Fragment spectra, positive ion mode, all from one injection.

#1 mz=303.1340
abundant [above 50% of base peak]: 257.1289 [C15H17N2O2+], 285.1234 [C16H17N2O3+]
less abundant [10-50%]: 170.1542, 229.1347 [C14H17N2O+], 243.1140 [C14H15N2O2+], 303.1317 [precursor]
low abundance [below 10%]: 145.1014, 171.1174, 183.1178, 212.1075 [C14H14NO+], 214.1240, 215.0836, 228.0898, 229.1006, 240.1025, 242.1030, 243.1384, 247.0964, 257.1519, 259.1440, 285.1482
Result: Likely formula C16H18N2O4 ([M+H]+, ion C16H19N2O4+). Observed at 5.9 min.

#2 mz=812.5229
abundant [above 50% of base peak]: 89.0599 [C4H9O2+], 133.0862 [C6H13O3+]
less abundant [10-50%]: 87.0443 [C4H7O2+], 99.0806 [C6H11O+], 177.1125 [C8H17O4+]
low abundance [below 10%]: 81.0703 [C6H9+], 107.0705, 113.0963 [C7H13O+], 117.0914, 131.0706 [C6H11O3+], 143.1070 [C8H15O2+], 175.0974, 187.1336 [C10H19O3+], 231.1598, 283.1756, 447.3477, 795.4944
Result: Likely formula C36H74O18 ([M+NH4]+, ion C36H78NO18+). Class: Organooxygen compounds. Observed at 5.9 min.
Candidates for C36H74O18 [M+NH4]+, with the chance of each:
  CCC(COCCOCCOCCOCCOCCO)(COCCOCCOCCOCCOCCO)COCCOCCOCCOCCOCCO (30%)
  CCC(COCCOCCOCCOCCO)(COCCOCCOCCOCCO)COCCOCCOCCOCCOCCOCCOCCO (in silico) (5%)
  CCC(CO)(COCCOCCOCCOCCOCCOCCOCCO)COCCOCCOCCOCCOCCOCCOCCOCCO (in silico) (4%)
  something else (61%)

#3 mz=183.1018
abundant [above 50% of base peak]: 83.0493 [C5H7O+], 111.0442 [C6H7O2+], 121.0649 [C8H9O+], 137.0962 [C9H13O+], 165.0912 [C10H13O2+]
less abundant [10-50%]: 85.0286 [C4H5O2+], 93.0700 [C7H9+], 95.0856 [C7H11+], 109.1013 [C8H13+], 119.0857 [C9H11+], 123.0805 [C8H11O+], 129.0547 [C6H9O3+], 147.0806 [C10H11O+], 183.1018 [precursor]
low abundance [below 10%]: 79.0545 [C6H7+], 81.0337, 81.0701 [C6H9+], 91.0543 [C7H7+], 95.0492 [C6H7O+], 98.9843, 99.0442 [C5H7O2+], 101.0598 [C5H9O2+], 105.0700 [C8H9+], 109.0649 [C7H9O+], 155.1068 [C9H15O2+]
Result: The ion is C10H15O3+. Observed at 6.0 min.

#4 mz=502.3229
abundant [above 50% of base peak]: 89.0599 [C4H9O2+], 115.0756 [C6H11O2+], 133.0862 [C6H13O3+]
less abundant [10-50%]: 87.0443 [C4H7O2+], 101.0599 [C5H9O2+], 103.0755 [C5H11O2+], 127.0756 [C7H11O2+], 147.1019 [C7H15O3+], 177.1125 [C8H17O4+], 453.2700 [C21H41O10+]
low abundance [below 10%]: 83.0494, 107.0705, 117.0912, 131.0705 [C6H11O3+], 145.0863, 159.1021, 161.1176 [C8H17O3+], 191.1273, 205.1440, 221.1383, 447.3487
Result: Likely formula C22H44O11 ([M+NH4]+, ion C22H48NO11+). Observed at 6.0 min.

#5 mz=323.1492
abundant [above 50% of base peak]: 323.1492 [precursor]
less abundant [10-50%]: 93.0702 [C7H9+], 95.0493 [C6H7O+], 99.0806 [C6H11O+], 107.0856 [C8H11+], 109.0650 [C7H9O+], 119.0856 [C9H11+], 123.0804 [C8H11O+], 127.0755 [C7H11O2+], 137.0599 [C8H9O2+], 145.1013 [C11H13+], 147.0809 [C10H11O+], 157.1013 [C12H13+], 159.1170 [C12H15+], 161.0964 [C11H13O+], 171.1169 [C13H15+], 175.0758 [C11H11O2+], 175.1119 [C12H15O+], 179.0708 [C10H11O3+], 185.0963 [C13H13O+], 185.1324 [C14H17+], 189.0911 [C12H13O2+], 189.1276 [C13H17O+], 199.1121 [C14H15O+], 203.1070 [C13H15O2+], 217.1229 [C14H17O2+], 231.1015 [C14H15O3+], 231.1378 [C15H19O2+], 245.1170 [C15H17O3+], 259.1334 [C16H19O3+], 265.1435 [C15H21O4+], 277.1436 [C16H21O4+], 287.1281 [C17H19O4+], 287.1646, 305.1385 [C17H21O5+], 305.1745
Result: Likely formula C17H22O6 ([M+H]+, ion C17H23O6+). Observed at 6.0 min.

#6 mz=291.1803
abundant [above 50% of base peak]: 201.1123 [C10H17O4+]
less abundant [10-50%]: 101.0598 [C5H9O2+], 111.0442 [C6H7O2+], 129.0547 [C6H9O3+], 147.0653 [C6H11O4+], 230.9789, 258.9736, 273.1699 [C14H25O5+]
low abundance [below 10%]: 83.0493 [C5H7O+], 137.0961, 165.0913, 183.1019, 259.1440, 276.9840
Result: Likely formula C14H26O6 ([M+H]+, ion C14H27O6+). Class: Fatty Acyls. Observed at 6.0 min.
Candidates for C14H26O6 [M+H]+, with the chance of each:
  AA-BD2 linear, O=C(CCCCC(=O)OCCCCO)OCCCCO (12%)
  bis(3-hydroxybutyl) hexanedioate, CC(O)CCOC(=O)CCCCC(=O)OCCC(C)O (6%)
  bis(3-hydroxy-2-methylpropyl) hexanedioate, CC(CO)COC(=O)CCCCC(=O)OCC(C)CO (3%)
  something else (79%)

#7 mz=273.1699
abundant [above 50% of base peak]: 111.0442 [C6H7O2+], 129.0548 [C6H9O3+], 273.1699 [precursor]
less abundant [10-50%]: 83.0494 [C5H7O+], 101.0599 [C5H9O2+], 147.0654 [C6H11O4+], 201.1123 [C10H17O4+]
low abundance [below 10%]: 81.0702, 85.0650, 93.0700, 95.0857, 99.0442 [C5H7O2+], 105.0702, 107.0860, 109.1013 [C8H13+], 115.0752, 119.0856, 121.1015, 135.0808, 137.0963 [C9H13O+], 143.0704 [C7H11O3+], 145.1019, 149.0601, 157.1015, 161.0813 [C7H13O4+], 163.0757, 165.0913, 171.1169, 177.0915, 183.1019 [C10H15O3+], 185.0966, 185.1335, 195.1020, 213.1286, 223.0970, 241.0987
Result: The ion is C14H25O5+. Observed at 6.0 min.

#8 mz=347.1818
abundant [above 50% of base peak]: 187.1081 [C8H15N2O3+], 215.1282 [C11H19O4+]
less abundant [10-50%]: 87.0555 [C3H7N2O+], 111.0442 [C6H7O2+], 115.0756 [C6H11O2+], 116.0708 [C5H10NO2+], 129.0548 [C6H9O3+], 143.0708 [C7H11O3+], 161.0814 [C7H13O4+], 201.1119 [C10H17O4+]
low abundance [below 10%]: 83.0494 [C5H7O+], 97.0650 [C6H9O+], 101.0598, 107.0857, 115.0503 [C4H7N2O2+], 119.0856, 133.1017, 157.1017 [C12H13+], 159.1134 [C7H15N2O2+], 169.1014, 171.1171 [C13H15+], 173.0961, 183.1172, 213.1283, 229.1233, 241.1216, 255.1385, 269.1512, 283.1331, 283.1689, 287.1293, 301.1438, 311.1631, 315.1311, 329.1385, 329.1751
Result: Likely formula C15H26N2O7 ([M+H]+, ion C15H27N2O7+). Observed at 6.1 min.

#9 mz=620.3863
abundant [above 50% of base peak]: 89.0599 [C4H9O2+], 117.0548 [C5H9O3+]
less abundant [10-50%]: 87.0443 [C4H7O2+], 99.0806 [C6H11O+], 133.0861 [C6H13O3+], 177.1126 [C8H17O4+]
low abundance [below 10%]: 81.0702 [C6H9+], 103.0756, 131.0705, 143.1069 [C8H15O2+], 161.0811 [C7H13O4+], 187.1332 [C10H19O3+], 221.1377, 223.1192, 239.1488 [C10H23O6+], 267.1441, 283.1754, 447.3449, 603.3583 [C27H55O14+]
Result: Likely formula C27H54O14 ([M+NH4]+, ion C27H58NO14+). Observed at 6.1 min.

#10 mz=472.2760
abundant [above 50% of base peak]: 117.0548 [C5H9O3+]
less abundant [10-50%]: 101.0599 [C5H9O2+], 161.0813 [C7H13O4+]
low abundance [below 10%]: 87.0443, 89.0599 [C4H9O2+], 133.0862 [C6H13O3+], 472.2771 [precursor]
Result: Likely formula C20H38O11 ([M+NH4]+, ion C20H42NO11+). Observed at 6.1 min.
Candidates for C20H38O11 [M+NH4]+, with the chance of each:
  CCOC(=O)CCOCCOCCOCCOCCOCCOCCOCC(=O)OC (12%)
  COC(=O)COCCOCCOCCOCCOCCOCCOCCOCC(C)=O (in silico) (5%)
  COC(=O)CCCOCCOCCOCCOCCOCCOCCOCC(=O)OC (in silico) (3%)
  something else (80%)

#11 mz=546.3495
abundant [above 50% of base peak]: 89.0599 [C4H9O2+], 115.0756 [C6H11O2+], 133.0862 [C6H13O3+]
less abundant [10-50%]: 87.0443 [C4H7O2+], 103.0756 [C5H11O2+], 127.0756 [C7H11O2+], 177.1125 [C8H17O4+], 497.2964 [C23H45O11+]
low abundance [below 10%]: 81.0702, 83.0494, 99.0442 [C5H7O2+], 99.0806 [C6H11O+], 101.0599 [C5H9O2+], 107.0704, 117.0548, 117.0912, 131.0706 [C6H11O3+], 147.1019 [C7H15O3+], 159.1022, 175.0971, 191.1280, 221.1383, 447.3477, 529.3163
Result: Likely formula C24H48O12 ([M+NH4]+, ion C24H52NO12+). Class: Organooxygen compounds. Observed at 6.1 min.

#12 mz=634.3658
abundant [above 50% of base peak]: 87.0443 [C4H7O2+], 117.0548 [C5H9O3+]
less abundant [10-50%]: 99.0442 [C5H7O2+], 131.0705 [C6H11O3+]
low abundance [below 10%]: 89.0599 [C4H9O2+], 115.0754, 133.0863 [C6H13O3+], 161.0812 [C7H13O4+], 175.0967 [C8H15O4+], 634.3696 [precursor]
Result: Likely formula C27H52O15 ([M+NH4]+, ion C27H56NO15+). Observed at 6.2 min.
Candidates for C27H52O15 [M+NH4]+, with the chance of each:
  COC(=O)CCOCCOCCOCCOCCOCCOCCOCCOCCOCCOCCOCCC(=O)O (23%)
  COC(=O)CCOCCOCCOCCOCCOCCOCCOCCOCCOCCOCCOCC(=O)OC (20%)
  CC(=O)OCCOCCOCCOCCOCCOCCOCCOCCOCCOCCOCCOCCC(=O)O (6%)
  something else (51%)

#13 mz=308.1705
abundant [above 50% of base peak]: 87.0443 [C4H7O2+], 101.0599 [C5H9O2+], 119.0705 [C5H11O3+]
less abundant [10-50%]: 111.0443 [C6H7O2+], 155.0705 [C8H11O3+], 173.0812 [C8H13O4+], 187.0968 [C9H15O4+], 201.1124 [C10H17O4+], 205.1075 [C9H17O5+], 273.1703
low abundance [below 10%]: 83.0494, 105.0548 [C4H9O3+], 129.0549 [C6H9O3+], 137.0963 [C9H13O+], 147.0654 [C6H11O4+], 191.0916 [C8H15O5+], 211.1322, 248.1297, 259.1187, 262.1479, 276.1237, 290.1414, 290.1764
Result: Likely formula C13H22O7 ([M+NH4]+, ion C13H26NO7+). Class: Carboxylic acids and derivatives. Observed at 6.2 min.
Candidates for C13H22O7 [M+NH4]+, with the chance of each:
  COC(=O)CC(C)OC(=O)CC(C)OC(=O)CC(C)O (51%)
  something else (49%)

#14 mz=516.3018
abundant [above 50% of base peak]: 101.0599 [C5H9O2+], 117.0548 [C5H9O3+]
less abundant [10-50%]: 161.0813 [C7H13O4+]
low abundance [below 10%]: 87.0443, 89.0600 [C4H9O2+], 99.0442, 133.0862, 447.3465, 516.3064 [precursor]
Result: Likely formula C22H42O12 ([M+NH4]+, ion C22H46NO12+). Observed at 6.3 min.
Candidates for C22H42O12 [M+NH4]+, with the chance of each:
  CCOC(=O)CCOCCOCCOCCOCCOCCOCCOCCOCC(=O)OC (6%)
  COC(=O)COCCOCCOCCOCCOCCOCCOCCOCCOCC(C)=O (in silico) (5%)
  COC(=O)CCCOCCOCCOCCOCCOCCOCCOCCOCC(=O)OC (in silico) (3%)
  something else (86%)

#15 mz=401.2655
abundant [above 50% of base peak]: 114.0916 [C6H12NO+], 210.1493 [C12H20NO2+], 242.1755 [C13H24NO3+]
less abundant [10-50%]: 100.1123 [C6H14N+], 111.0443 [C6H7O2+], 182.1543 [C11H20NO+], 228.1600 [C12H22NO3+], 259.2019 [C13H27N2O3+], 337.2128 [C18H29N2O4+], 369.2392 [C19H33N2O5+], 401.2645 [precursor]
low abundance [below 10%]: 83.0495, 83.0857, 95.0857, 97.0649, 100.0759, 109.0652, 115.0756 [C6H11O2+], 119.0856, 128.0708 [C6H10NO2+], 129.0546 [C6H9O3+], 129.0911 [C7H13O2+], 140.0707 [C7H10NO2+], 143.0707, 146.1179 [C7H16NO2+], 147.1173, 159.1173, 187.1267, 192.1384, 201.1120, 209.1653, 227.1762 [C12H23N2O2+], 241.1916, 366.1644
Result: Likely formula C20H36N2O6 ([M+H]+, ion C20H37N2O6+). Observed at 6.3 min.
Candidates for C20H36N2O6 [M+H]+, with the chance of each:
  COC(=O)CCCCC(=O)NCCCCCCNC(=O)CCCCC(=O)OC (24%)
  O=C(O)CCCCCC(=O)NCCCCCCNC(=O)CCCCCC(=O)O (3%)
  something else (73%)

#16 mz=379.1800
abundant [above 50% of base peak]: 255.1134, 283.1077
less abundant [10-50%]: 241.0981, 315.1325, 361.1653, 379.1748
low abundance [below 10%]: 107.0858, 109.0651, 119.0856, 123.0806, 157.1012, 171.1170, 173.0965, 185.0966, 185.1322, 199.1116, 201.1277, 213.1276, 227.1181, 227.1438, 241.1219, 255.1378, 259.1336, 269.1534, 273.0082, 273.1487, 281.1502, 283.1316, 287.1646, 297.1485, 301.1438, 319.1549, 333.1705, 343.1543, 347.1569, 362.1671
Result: Unassigned. Observed at 6.3 min.

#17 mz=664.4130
abundant [above 50% of base peak]: 89.0599 [C4H9O2+], 117.0548 [C5H9O3+], 133.0861 [C6H13O3+]
less abundant [10-50%]: 81.0701 [C6H9+], 87.0443 [C4H7O2+], 99.0807 [C6H11O+], 177.1125 [C8H17O4+]
low abundance [below 10%]: 107.0706, 113.0962 [C7H13O+], 131.0705 [C6H11O3+], 143.1073 [C8H15O2+], 151.0971, 171.1022 [C9H15O3+], 175.0969, 187.1337, 195.1229, 221.1386, 231.1597 [C12H23O4+], 239.1497, 283.1763, 447.3481, 647.3781
Result: Likely formula C29H58O15 ([M+NH4]+, ion C29H62NO15+). Observed at 6.4 min.

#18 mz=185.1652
abundant [above 50% of base peak]: 185.1652 [precursor]
less abundant [10-50%]: 100.1122 [C6H14N+], 103.0867 [C4H11N2O+]
low abundance [below 10%]: 79.0544 [C6H7+], 81.0701 [C6H9+], 83.0493, 83.0858 [C6H11+], 84.9599, 85.0283, 93.0702 [C7H9+], 95.0491, 95.0857, 97.0650 [C6H9O+], 97.1014, 102.9705, 107.0857 [C8H11+], 109.0650, 111.0442, 111.0804 [C7H11O+], 120.9810, 121.1015 [C9H13+], 125.0599, 125.0963 [C8H13O+], 129.0699, 135.0804, 139.0754, 139.1121 [C9H15O+], 143.1181, 143.9972, 149.0961, 153.0550, 153.0912, 157.1011, 162.0072, 167.0706, 167.1072
Result: The ion is C10H21N2O+. Observed at 6.4 min.

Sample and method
Source given for the study: environmental samples
Instrument: Q Exactive
Preparation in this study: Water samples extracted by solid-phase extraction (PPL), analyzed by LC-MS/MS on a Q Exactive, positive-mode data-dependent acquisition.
Setting: coral reef, Moorea
Material: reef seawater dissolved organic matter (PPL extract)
Extract: solid-phase extraction (PPL)
Data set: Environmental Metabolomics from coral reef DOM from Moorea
